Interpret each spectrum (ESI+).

{"spectrum_id": "S1", "charge_state": "1+", "parent_mz": 272.1713, "productMz": [60.0560, 70.0654, 72.0810, 86.0965, 105.0699, 112.0870, 115.0868, 116.0707, 129.1024, 157.0970, 157.1086, 158.0924, 175.1191, 195.1132, 213.1234, 254.1609, 255.1444, 272.1712], "rel_int": [12, 72, 16, 10, 10, 13, 5, 33, 27, 6, 8, 7, 38, 6, 17, 8, 12, 100], "label": ["", "C4H8N+", "C4H10N+", "C5H12N+", "C8H9+", "C5H10N3+", "C5H11N2O+", "C5H10NO2+", "C6H13N2O+", "C7H13N2O2+", "C6H13N4O+", "C6H12N3O2+", "C6H15N4O2+", "C10H15N2O2+", "C10H17N2O3+", "C11H20N5O2+", "C11H19N4O3+", "C11H22N5O3+ (precursor)"]}
Assignment: Ion C11H22N5O3+, likely [M+H]+ of C11H21N5O3; structure open. Confidence 0.97. Retention time: 1.5 min.

{"spectrum_id": "S2", "charge_state": "1+", "parent_mz": 343.1977, "productMz": [70.0654, 72.0810, 84.0444, 84.0808, 86.0965, 116.0707, 129.1024, 130.0865, 147.1130, 155.0814, 155.1178, 183.1130, 185.0925, 200.1400, 201.1236, 213.0871, 228.1341, 229.1547], "rel_int": [100, 31, 6, 11, 54, 33, 9, 6, 8, 6, 6, 10, 12, 34, 6, 10, 8, 20], "label": ["C4H8N+", "C4H10N+", "C4H6NO+", "C5H10N+", "C5H12N+", "C5H10NO2+", "C6H13N2O+", "C6H12NO2+", "C6H15N2O2+", "C7H11N2O2+", "C8H15N2O+", "C9H15N2O2+", "C8H13N2O3+", "C9H18N3O2+", "C9H17N2O3+", "C9H13N2O4+", "C10H18N3O3+", "C11H21N2O3+"]}
Assignment: Ion C15H27N4O5+, likely [M+H]+ of C15H26N4O5; structure open. Confidence 0.98. Retention time: 1.6 min.
Ranked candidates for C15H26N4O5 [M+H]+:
  Asn-Ile-Pro, CCC(C)C(NC(=O)C(N)CC(N)=O)C(=O)N1CCCC1C(=O)O (0.12)
  Asn-Leu-Pro, CC(C)CC(NC(=O)C(N)CC(N)=O)C(=O)N1CCCC1C(=O)O (0.06)
  not listed (0.82)

{"spectrum_id": "S3", "charge_state": "1+", "parent_mz": 288.1916, "productMz": [70.0654, 72.0810, 75.0555, 86.0965, 118.0863, 143.1181, 144.1218, 171.1128], "rel_int": [4, 22, 11, 27, 8, 100, 9, 22], "label": ["C4H8N+", "C4H10N+", "C2H7N2O+", "C5H12N+", "C5H12NO2+", "C7H15N2O+", "", "C8H15N2O2+"]}
Assignment: Ion C13H26N3O4+, likely [M+H]+ of C13H25N3O4; structure open. Confidence 0.97. Retention time: 1.6 min.
Ranked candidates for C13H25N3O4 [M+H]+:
  Gly-Ile-Val, CCC(C)C(NC(=O)CN)C(=O)NC(C(=O)O)C(C)C (0.23)
  Gly-Leu-Val, CC(C)CC(NC(=O)CN)C(=O)NC(C(=O)O)C(C)C (0.07)
  not listed (0.70)

{"spectrum_id": "S4", "charge_state": "1+", "parent_mz": 391.2074, "productMz": [70.0653, 72.0810, 86.0964, 116.0706, 149.0233, 150.0913, 164.1069, 212.1282, 229.1544, 230.1384, 231.1418, 307.1642, 308.1674, 309.1797, 355.1861, 356.1891, 357.2010, 373.1966], "rel_int": [13, 13, 37, 40, 32, 14, 35, 21, 21, 96, 13, 96, 22, 55, 100, 24, 16, 24], "label": ["C4H8N+", "C4H10N+", "C5H12N+", "C5H10NO2+", "C8H5O3+", "C9H12NO+", "C10H14NO+", "C11H18NO3+", "C11H21N2O3+", "C11H20NO4+", "", "C16H23N2O4+", "", "C16H25N2O4+", "C17H27N2O6+", "", "", "C17H29N2O7+"]}
Assignment: Ion C17H31N2O8+, likely [M+H]+ of C17H30N2O8; structure open. Confidence 0.90. Retention time: 1.7 min.
Ranked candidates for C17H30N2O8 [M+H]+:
  CC(C)CC(NCC(=O)C(O)C(O)C(O)CO)C(=O)N1CCCC1C(=O)O (in silico) (0.17)
  CCC(C)C(NCC(=O)C(O)C(O)C(O)CO)C(=O)N1CCCC1C(=O)O (in silico) (0.03)
  not listed (0.80)

{"spectrum_id": "S5", "charge_state": "1+", "parent_mz": 260.1967, "productMz": [69.0701, 70.0654, 72.0810, 84.0445, 84.0808, 85.0284, 86.0965, 87.0996, 109.1012, 120.0808, 129.1023, 130.0864, 132.1021, 147.1129, 148.1166, 188.0707, 242.1858, 260.1963], "rel_int": [6, 8, 7, 6, 55, 7, 100, 6, 7, 6, 59, 53, 11, 82, 6, 11, 5, 30], "label": ["C5H9+", "C4H8N+", "C4H10N+", "C4H6NO+", "C5H10N+", "C4H5O2+", "C5H12N+", "", "C8H13+", "C8H10N+", "C6H13N2O+", "C6H12NO2+", "C6H14NO2+", "C6H15N2O2+", "", "", "C12H24N3O2+", "C12H26N3O3+ (precursor)"]}
Assignment: Ion C12H26N3O3+, likely [M+H]+ of C12H25N3O3; structure open. Confidence 0.95. Retention time: 1.7 min.
Ranked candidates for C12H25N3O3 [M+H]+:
  leucyllysine, CC(C)CC(N)C(=O)NC(CCCCN)C(=O)O (0.13)
  isoleucyl-lysine, CCC(C)C(N)C(=O)NC(CCCCN)C(=O)O (0.04)
  not listed (0.83)

{"spectrum_id": "S6", "charge_state": "1+", "parent_mz": 314.2067, "productMz": [70.0654, 72.0810, 86.0965, 116.0707, 120.0809, 157.0971, 162.0913, 169.1335, 171.1492, 173.1285, 185.0923, 197.1287, 199.1444, 199.1807, 215.1390, 216.1423, 229.1545, 314.2065], "rel_int": [100, 55, 62, 29, 19, 16, 13, 16, 20, 14, 11, 13, 9, 19, 86, 12, 16, 11], "label": ["C4H8N+", "C4H10N+", "C5H12N+", "C5H10NO2+", "C8H10N+", "C7H13N2O2+", "C10H12NO+", "C9H17N2O+", "C9H19N2O+", "C8H17N2O2+", "C8H13N2O3+", "C10H17N2O2+", "C10H19N2O2+", "C11H23N2O+", "C10H19N2O3+", "", "C11H21N2O3+", "C15H28N3O4+ (precursor)"]}
Assignment: Ion C15H28N3O4+, likely [M+H]+ of C15H27N3O4; structure open. Confidence 0.96. Retention time: 1.7 min.

{"spectrum_id": "S7", "charge_state": "1+", "parent_mz": 267.1327, "productMz": [56.0499, 70.0654, 72.0810, 73.0843, 74.0603, 84.0445, 84.0808, 86.0965, 110.0714, 120.0809, 129.1023, 130.0864, 136.0760, 156.0768, 166.0863, 167.0902, 221.1284, 267.1331], "rel_int": [9, 12, 36, 11, 100, 9, 18, 21, 19, 46, 9, 7, 8, 19, 54, 10, 9, 14], "label": ["C3H6N+", "C4H8N+", "C4H10N+", "", "C3H8NO+", "C4H6NO+", "C5H10N+", "C5H12N+", "", "C8H10N+ phenylalanine immonium", "C6H13N2O+", "C6H12NO2+", "C8H10NO+", "", "C9H12NO2+", "", "C12H17N2O2+", "C13H19N2O4+ (precursor)"]}
Assignment: H-Thr-Phe-OH, C13H18N2O4, [M+H]+, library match (level 2). SMILES CC(O)C(N)C(=O)NC(Cc1ccccc1)C(=O)O. Retention time: 1.8 min.

{"spectrum_id": "S8", "charge_state": "1+", "parent_mz": 345.2140, "productMz": [70.0654, 72.0810, 84.0808, 86.0964, 141.1024, 157.0759, 169.0971, 183.1130, 186.1239, 199.1807, 200.1396, 201.1235, 203.0817, 214.1187, 215.1388, 227.1753, 228.1341, 229.1180], "rel_int": [11, 38, 6, 100, 7, 6, 6, 10, 25, 25, 16, 11, 16, 6, 6, 8, 10, 11], "label": ["C4H8N+", "C4H10N+", "C5H10N+", "C5H12N+", "C7H13N2O+", "C10H9N2+", "C8H13N2O2+", "C9H15N2O2+", "C8H16N3O2+", "C11H23N2O+", "C9H18N3O2+", "C9H17N2O3+", "", "C9H16N3O3+", "C10H19N2O3+", "C12H23N2O2+", "C10H18N3O3+", "C10H17N2O4+"]}
Assignment: Ion C15H29N4O5+, likely [M+H]+ of C15H28N4O5; structure open. Confidence 0.96. Retention time: 1.8 min.
Ranked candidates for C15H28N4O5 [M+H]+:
  Asn-Val-Ile, CCC(C)C(NC(=O)C(NC(=O)C(N)CC(N)=O)C(C)C)C(=O)O (0.16)
  Asn-Val-Leu, CC(C)CC(NC(=O)C(NC(=O)C(N)CC(N)=O)C(C)C)C(=O)O (0.06)
  not listed (0.78)

{"spectrum_id": "S9", "charge_state": "1+", "parent_mz": 379.2072, "productMz": [70.0654, 72.0810, 84.0809, 86.0965, 114.0915, 115.0948, 116.0707, 120.0809, 129.1023, 136.0759, 213.1598, 215.1390, 217.1547, 235.1442, 259.1648, 260.1681, 295.1644, 324.1996], "rel_int": [26, 54, 7, 27, 100, 7, 12, 13, 5, 17, 6, 7, 15, 7, 49, 8, 11, 5], "label": ["C4H8N+", "C4H10N+", "C5H10N+", "C5H12N+", "C6H12NO+", "", "C5H10NO2+", "C8H10N+", "C6H13N2O+", "C8H10NO+", "C11H21N2O2+", "C10H19N2O3+", "C10H21N2O3+", "C13H19N2O2+", "C12H23N2O4+", "", "C15H23N2O4+", ""]}
Assignment: Ion C16H31N2O8+, likely [M+H]+ of C16H30N2O8; structure open. Confidence 0.95. Retention time: 1.9 min.

{"spectrum_id": "S10", "charge_state": "1+", "parent_mz": 158.1174, "productMz": [55.9349, 69.0702, 70.0654, 72.0811, 84.0809, 86.0965, 97.0648, 112.1122, 113.9638, 114.0914, 125.9612, 128.9509, 129.1023, 130.0866, 135.9456, 146.9615, 153.9559, 158.1175], "rel_int": [58, 37, 33, 50, 100, 74, 54, 26, 19, 19, 20, 65, 35, 20, 36, 56, 30, 92], "label": ["", "C5H9+", "C4H8N+", "C4H10N+", "C5H10N+", "C5H12N+", "C6H9O+", "C7H14N+", "", "C6H12NO+", "", "", "", "C6H12NO2+", "", "", "", "C8H16NO2+ (precursor)"]}
Assignment: The ion is C8H16NO2+. Confidence 1.00. Retention time: 1.9 min.

{"spectrum_id": "S11", "charge_state": "1+", "parent_mz": 302.2069, "productMz": [70.0654, 72.0810, 84.0808, 86.0965, 87.0997, 110.0714, 118.0863, 120.0808, 129.1023, 132.1021, 143.1180, 156.0767, 157.1335, 158.1174, 158.1368, 171.1128, 185.1286, 197.0811], "rel_int": [37, 68, 11, 100, 7, 7, 6, 6, 9, 8, 54, 8, 70, 7, 7, 22, 26, 10], "label": ["C4H8N+", "C4H10N+", "C5H10N+", "C5H12N+", "", "C5H8N3+", "C5H12NO2+", "C8H10N+", "C6H13N2O+", "C6H14NO2+", "C7H15N2O+", "C6H10N3O2+", "C8H17N2O+", "C8H16NO2+", "", "C8H15N2O2+", "C9H17N2O2+", ""]}
Assignment: Ion C14H28N3O4+, likely [M+H]+ of C14H27N3O4; structure open. Confidence 0.98. Retention time: 1.9 min.
Ranked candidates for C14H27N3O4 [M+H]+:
  Ala-Ile-Val, CCC(C)C(NC(=O)C(C)N)C(=O)NC(C(=O)O)C(C)C (0.08)
  Ala-Val-Ile, CCC(C)C(NC(=O)C(NC(=O)C(C)N)C(C)C)C(=O)O (0.07)
  not listed (0.85)

{"spectrum_id": "S12", "charge_state": "1+", "parent_mz": 155.1066, "productMz": [55.0547, 67.0545, 71.0494, 72.0810, 81.0700, 82.0733, 85.0649, 86.0965, 95.0492, 95.0856, 97.0648, 99.0441, 99.0805, 100.0838, 109.1013, 110.0714, 137.0963, 155.1062], "rel_int": [13, 21, 29, 8, 100, 8, 42, 7, 7, 10, 8, 71, 71, 6, 35, 52, 8, 10], "label": ["C4H7+", "C5H7+", "C4H7O+", "", "C6H9+", "", "C5H9O+", "", "C6H7O+", "C7H11+", "C6H9O+", "C5H7O2+", "C6H11O+", "", "C8H13+", "", "C9H13O+", "C9H15O2+ (precursor)"]}
Assignment: The ion is C9H15O2+. Confidence 1.00. Retention time: 1.9 min.

{"spectrum_id": "S13", "charge_state": "1+", "parent_mz": 316.2227, "productMz": [70.0654, 72.0810, 84.0808, 85.0396, 86.0964, 87.0996, 116.0707, 129.1023, 132.0293, 159.1127, 171.1492, 173.1285, 187.1079, 199.1443, 199.1807, 201.1235, 203.1391, 227.1752], "rel_int": [26, 73, 11, 10, 100, 5, 35, 13, 9, 21, 38, 34, 7, 16, 25, 8, 8, 8], "label": ["C4H8N+", "C4H10N+", "C5H10N+", "C3H5N2O+", "C5H12N+", "", "C5H10NO2+", "C6H13N2O+", "C4H6NO4+", "C7H15N2O2+", "C9H19N2O+", "C8H17N2O2+", "C8H15N2O3+", "C10H19N2O2+", "C11H23N2O+", "C9H17N2O3+", "C9H19N2O3+", "C12H23N2O2+"]}
Assignment: Ion C15H30N3O4+, likely [M+H]+ of C15H29N3O4; structure open. Confidence 0.95. Retention time: 1.9 min.

{"spectrum_id": "S14", "charge_state": "1+", "parent_mz": 336.1917, "productMz": [70.0654, 72.0810, 74.0602, 84.0445, 84.0809, 86.0965, 102.0549, 110.0714, 116.0707, 120.0809, 121.0844, 129.1024, 136.0759, 145.0973, 173.0925, 219.1493, 220.1527, 247.1440], "rel_int": [52, 81, 11, 15, 21, 65, 9, 11, 10, 100, 10, 17, 8, 12, 11, 45, 8, 12], "label": ["C4H8N+", "C4H10N+", "C3H8NO+", "C4H6NO+", "C5H10N+", "C5H12N+", "C4H8NO2+", "C5H8N3+", "C5H10NO2+", "C8H10N+", "", "C6H13N2O+", "C8H10NO+", "C6H13N2O2+", "C7H13N2O3+", "C13H19N2O+", "", "C14H19N2O2+"]}
Assignment: Ion C17H26N3O4+, likely [M+H]+ of C17H25N3O4; structure open. Confidence 0.95. Retention time: 2.0 min.
Ranked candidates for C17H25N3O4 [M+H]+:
  Phe-Val-Ala, CC(NC(=O)C(NC(=O)C(N)Cc1ccccc1)C(C)C)C(=O)O (0.45)
  Phe-Ala-Val, CC(NC(=O)C(N)Cc1ccccc1)C(=O)NC(C(=O)O)C(C)C (0.08)
  not listed (0.47)

{"spectrum_id": "S15", "charge_state": "1+", "parent_mz": 86.0962, "productMz": [53.0031, 56.0499, 56.9652, 57.0577, 58.0655, 69.0338, 69.0702, 70.0661, 70.0735, 72.9373, 86.0965], "rel_int": [4, 8, 16, 19, 9, 5, 94, 4, 6, 10, 100], "label": ["", "C3H6N+", "", "", "C3H8N+", "", "C5H9+", "C4H8N+", "", "", "C5H12N+ (precursor)"]}
Assignment: The ion is C5H12N+. Confidence 1.00. Retention time: 2.0 min.

{"spectrum_id": "S16", "charge_state": "1+", "parent_mz": 174.1126, "productMz": [60.0561, 69.0702, 70.0654, 72.0810, 84.0808, 86.0965, 87.1006, 110.0714, 115.0867, 116.0707, 120.0809, 128.1071, 129.1024, 132.1021, 144.1021, 146.0602, 157.1088, 159.0763], "rel_int": [9, 5, 23, 9, 29, 100, 7, 6, 7, 6, 7, 19, 10, 24, 8, 22, 6, 6], "label": ["", "C5H9+", "C4H8N+", "C4H10N+", "C5H10N+", "C5H12N+", "", "", "", "C5H10NO2+", "C8H10N+", "C7H14NO+", "", "C6H14NO2+", "C7H14NO2+", "", "", ""]}
Assignment: Ion C8H16NO3+, likely [M+H]+ of C8H15NO3; structure open. Likely class: Carboxylic acids and derivatives. Confidence 0.95. Retention time: 2.1 min.
Ranked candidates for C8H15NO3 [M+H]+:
  N-acetyl-l-leucine, CC(=O)NC(CC(C)C)C(=O)O (0.23)
  N-Acetyl-allo-isoleucine, CCC(C)C(NC(C)=O)C(=O)O (0.12)
  N-acetyl-d-norleucine, CCCCC(NC(C)=O)C(=O)O (0.10)
  not listed (0.55)

{"spectrum_id": "S17", "charge_state": "1+", "parent_mz": 628.3309, "productMz": [70.0654, 72.0810, 86.0964, 102.0549, 127.0867, 132.1021, 141.1024, 155.0815, 159.0764, 186.1238, 187.0715, 197.1287, 243.1335, 256.1286, 284.1234, 285.1263, 415.2187, 416.2217], "rel_int": [100, 14, 8, 6, 17, 9, 6, 57, 7, 25, 15, 13, 21, 8, 45, 7, 72, 16], "label": ["C4H8N+", "C4H10N+", "C5H12N+", "C4H8NO2+", "C6H11N2O+", "C6H14NO2+", "C7H13N2O+", "C7H11N2O2+", "C6H11N2O3+", "C8H16N3O2+", "C7H11N2O4+", "C10H17N2O2+", "C11H19N2O4+", "C11H18N3O4+", "C12H18N3O5+", "", "C18H31N4O7+", ""]}
Assignment: Ion C27H46N7O10+, likely [M+H]+ of C27H45N7O10; structure open. Likely class: Carboxylic acids and derivatives. Confidence 0.93. Retention time: 2.1 min.

{"spectrum_id": "S18", "charge_state": "1+", "parent_mz": 184.0971, "productMz": [70.0654, 72.0810, 83.0856, 84.0808, 85.0397, 86.0965, 93.0699, 95.0855, 110.0601, 110.0714, 121.1012, 124.0759, 125.0793, 126.0551, 138.0914, 166.0860, 167.1067, 184.0970], "rel_int": [33, 10, 8, 16, 19, 49, 9, 8, 9, 33, 8, 100, 8, 10, 23, 27, 13, 61], "label": ["C4H8N+", "C4H10N+", "C6H11+", "C5H10N+", "", "C5H12N+", "C7H9+", "C7H11+", "C6H8NO+", "", "", "C7H10NO+", "", "C6H8NO2+", "C8H12NO+", "C9H12NO2+", "", "C9H14NO3+ (precursor)"]}
Assignment: The ion is C9H14NO3+. Confidence 0.99. Retention time: 2.1 min.

{"spectrum_id": "S19", "charge_state": "1+", "parent_mz": 217.1549, "productMz": [70.0654, 72.0810, 84.0809, 84.9598, 86.0965, 87.0998, 93.0698, 95.0854, 110.0714, 120.0809, 129.1024, 137.0963, 146.1177, 147.1226, 157.1335, 165.0911, 173.1287, 175.1192], "rel_int": [23, 58, 38, 8, 100, 8, 6, 7, 19, 52, 8, 22, 93, 7, 14, 56, 6, 12], "label": ["C4H8N+", "C4H10N+", "C5H10N+", "", "C5H12N+", "", "C7H9+", "C7H11+", "", "C8H10N+", "C6H13N2O+", "C9H13O+", "C7H16NO2+", "", "C8H17N2O+", "", "C8H17N2O2+", ""]}
Assignment: Ion C10H21N2O3+, likely [M+H]+ of C10H20N2O3; structure open. Confidence 0.95. Retention time: 2.2 min.

{"spectrum_id": "S20", "charge_state": "1+", "parent_mz": 459.2831, "productMz": [70.0654, 72.0811, 74.0603, 84.0445, 84.0809, 86.0965, 89.0598, 102.0550, 118.0864, 133.0862, 173.1286, 183.1131, 185.1651, 201.1238, 215.1392, 229.1184, 231.1704, 243.1336], "rel_int": [18, 35, 5, 6, 5, 100, 25, 6, 5, 13, 5, 12, 8, 24, 7, 22, 16, 6], "label": ["C4H8N+", "C4H10N+", "C3H8NO+", "C4H6NO+", "C5H10N+", "C5H12N+", "C4H9O2+", "C4H8NO2+", "C5H12NO2+", "C6H13O3+", "C8H17N2O2+", "C9H15N2O2+", "C10H21N2O+", "C9H17N2O3+", "C10H19N2O3+", "C10H17N2O4+", "C11H23N2O3+", "C11H19N2O4+"]}
Assignment: The ion is C21H39N4O7+. Confidence 1.00. Retention time: 2.3 min.

{"spectrum_id": "S21", "charge_state": "1+", "parent_mz": 168.1021, "productMz": [55.0548, 70.0654, 72.0810, 81.0700, 82.0653, 84.0809, 93.0698, 95.0855, 107.0857, 109.0649, 110.0715, 113.0475, 121.1013, 123.0819, 126.0552, 126.0916, 150.0932, 168.1018], "rel_int": [24, 48, 42, 28, 60, 53, 25, 26, 42, 24, 28, 22, 49, 22, 86, 50, 26, 100], "label": ["C4H7+", "C4H8N+", "C4H10N+", "C6H9+", "C5H8N+", "C5H10N+", "C7H9+", "C7H11+", "C8H11+", "C7H9O+", "", "", "", "", "C6H8NO2+", "C7H12NO+", "", "C9H14NO2+ (precursor)"]}
Assignment: The ion is C9H14NO2+. Confidence 0.92. Retention time: 2.3 min.

{"spectrum_id": "S22", "charge_state": "1+", "parent_mz": 385.2464, "productMz": [70.0654, 72.0810, 84.0445, 84.0809, 86.0965, 112.1122, 116.0708, 120.0809, 129.1024, 136.0760, 143.1181, 157.1336, 177.1024, 182.0813, 193.0976, 215.1392, 229.1547, 230.1581], "rel_int": [100, 28, 5, 8, 64, 11, 8, 29, 19, 16, 8, 5, 23, 7, 6, 35, 60, 9], "label": ["C4H8N+", "C4H10N+", "C4H6NO+", "C5H10N+", "C5H12N+", "C7H14N+", "C5H10NO2+", "C8H10N+", "C6H13N2O+", "C8H10NO+", "C7H15N2O+", "C8H17N2O+", "C10H13N2O+", "C9H12NO3+", "C10H13N2O2+", "C10H19N2O3+", "C11H21N2O3+", ""]}
Assignment: Ion C18H33N4O5+, likely [M+H]+ of C18H32N4O5; structure open. Confidence 0.98. Retention time: 2.3 min.

{"spectrum_id": "S23", "charge_state": "1+", "parent_mz": 287.1599, "productMz": [61.0400, 70.0654, 72.0810, 85.0397, 86.0965, 99.0553, 110.0714, 121.1013, 139.1120, 163.1117, 185.1174, 208.1335, 209.1156, 251.1388, 269.1494, 287.1598], "rel_int": [8, 4, 4, 100, 8, 7, 5, 5, 5, 6, 7, 5, 6, 16, 12, 58], "label": ["", "C4H8N+", "C4H10N+", "C3H5N2O+", "C5H12N+", "C4H7N2O+", "", "", "C9H15O+", "C11H15O+", "C10H17O3+", "C12H18NO2+", "", "C13H19N2O3+", "C13H21N2O4+", "C13H23N2O5+ (precursor)"]}
Assignment: Tentative composition C13H23N2O5+. Confidence 0.72. Retention time: 2.4 min.

{"spectrum_id": "S24", "charge_state": "1+", "parent_mz": 146.1655, "productMz": [58.0656, 72.0810, 73.0844, 75.0919, 84.0445, 84.0809, 112.1122, 129.1388, 130.0865, 146.1653], "rel_int": [6, 100, 5, 8, 6, 24, 27, 16, 8, 13], "label": ["C3H8N+", "C4H10N+", "", "C3H11N2+", "", "", "", "C7H17N2+", "", "C7H20N3+ (precursor)"]}
Assignment: Neutral formula C7H19N3 ([M+H]+); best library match spermidine, SMILES C(CN)CCNCCCN. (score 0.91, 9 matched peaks). Retention time: 2.4 min.

{"spectrum_id": "S25", "charge_state": "1+", "parent_mz": 502.3271, "productMz": [70.0654, 72.0810, 86.0965, 89.0597, 143.1181, 159.1128, 171.1129, 172.1166, 185.1651, 187.1079, 213.1599, 215.1391, 225.1598, 230.1385, 233.1493, 270.1808, 271.1840, 420.2495], "rel_int": [13, 100, 88, 5, 50, 11, 59, 5, 24, 7, 12, 7, 16, 8, 17, 56, 9, 6], "label": ["C4H8N+", "C4H10N+", "C5H12N+", "C4H9O2+", "C7H15N2O+", "C7H15N2O2+", "C8H15N2O2+", "", "C10H21N2O+", "C8H15N2O3+", "C11H21N2O2+", "C10H19N2O3+", "C12H21N2O2+", "C11H20NO4+", "C10H21N2O4+", "C13H24N3O3+", "", "C22H34N3O5+"]}
Assignment: Ion C23H44N5O7+, likely [M+H]+ of C23H43N5O7; structure open. Likely class: Carboxylic acids and derivatives. Confidence 0.99. Retention time: 2.4 min.

{"spectrum_id": "S26", "charge_state": "1+", "parent_mz": 313.1797, "productMz": [59.0496, 86.0965, 119.0857, 120.0810, 195.1172, 207.1170, 209.1327, 210.1361, 234.1402, 249.1636, 251.1790, 252.1507, 267.1739, 268.1772, 280.1451, 295.1686, 296.1720, 313.1791], "rel_int": [27, 13, 17, 20, 12, 10, 58, 12, 15, 25, 12, 26, 38, 10, 11, 46, 11, 100], "label": ["C3H7O+", "", "C9H11+", "", "C15H15+", "C16H15+", "C16H17+", "", "C18H18+•", "C19H21+", "C19H23+", "C18H20O+•", "C19H23O+", "", "C19H20O2+•", "C20H23O2+", "", "C20H25O3+ (precursor)"]}
Assignment: The ion is best explained as C20H25O3+. Retention time: 2.5 min.

{"spectrum_id": "S27", "charge_state": "1+", "parent_mz": 234.1492, "productMz": [56.9653, 59.0496, 86.0965, 105.0699, 109.1014, 148.0759, 155.1068, 173.1177, 176.1072, 187.1485, 188.1073, 191.0818, 192.1386, 201.1139, 216.1384, 217.0973, 217.1412, 234.1489], "rel_int": [7, 8, 9, 5, 8, 23, 6, 6, 23, 5, 5, 11, 28, 5, 26, 16, 5, 100], "label": ["", "C3H7O+", "C5H12N+", "C8H9+", "C8H13+", "C9H10NO+", "C9H15O2+", "", "C11H14NO+", "", "C12H14NO+", "", "C12H18NO+", "C13H15NO+•", "C14H18NO+", "", "", "C14H20NO2+ (precursor)"]}
Assignment: The ion is C14H20NO2+. Confidence 0.99. Retention time: 2.5 min.

{"spectrum_id": "S28", "charge_state": "1+", "parent_mz": 206.0815, "productMz": [56.9653, 84.0809, 86.0965, 110.0715, 118.0653, 119.0688, 130.0654, 132.0811, 144.0810, 146.0603, 147.0655, 160.0758, 161.0812, 170.0602, 187.1483, 188.0709, 189.0767, 206.0814], "rel_int": [18, 13, 13, 9, 86, 11, 61, 18, 15, 74, 10, 93, 13, 40, 10, 100, 16, 51], "label": ["", "", "", "", "C8H8N+", "", "C9H8N+", "C9H10N+", "C10H10N+", "C9H8NO+", "", "C10H10NO+", "", "C11H8NO+", "", "C11H10NO2+", "", "C11H12NO3+ (precursor)"]}
Assignment: C11H11NO3, [M+H]+: Indolelactic acid or an isomer (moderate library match). O=C(O)C(O)Cc1c[nH]c2ccccc12. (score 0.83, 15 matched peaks). Retention time: 2.5 min.

{"spectrum_id": "S29", "charge_state": "1+", "parent_mz": 606.3120, "productMz": [70.0654, 72.0811, 86.0966, 89.0598, 102.0551, 120.0809, 133.0863, 136.0760, 169.1337, 215.1392, 216.1427, 265.1180, 293.1127, 314.2073], "rel_int": [69, 17, 20, 18, 4, 8, 10, 29, 6, 100, 12, 13, 19, 5], "label": ["C4H8N+", "C4H10N+", "C5H12N+", "C4H9O2+", "C4H8NO2+", "C8H10N+", "C6H13O3+", "C8H10NO+", "C9H17N2O+", "C10H19N2O3+", "", "C13H17N2O4+", "C14H17N2O5+", "C15H28N3O4+"]}
Assignment: The ion is C29H44N5O9+. Confidence 0.98. Retention time: 2.5 min.

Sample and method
Organism or sample type: Mus musculus
MS platform: Q-Exactive
Study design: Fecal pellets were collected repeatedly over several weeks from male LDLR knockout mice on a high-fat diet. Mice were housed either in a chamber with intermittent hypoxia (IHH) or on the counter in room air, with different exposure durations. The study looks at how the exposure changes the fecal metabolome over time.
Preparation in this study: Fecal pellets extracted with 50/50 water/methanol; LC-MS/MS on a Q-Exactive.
Setting: On counter
Extract: 50/50 water/methanol
Cage: 3
Medium: high-fat diet
Latitude and longitude as deposited: 32.84 N, 117.26 W
Material: feces
Treatment: room air control
Dose: 8 weeks
Time: collection 11
Genotype: LDLR knockout
Dataset: Mouse Fecal Metabolites
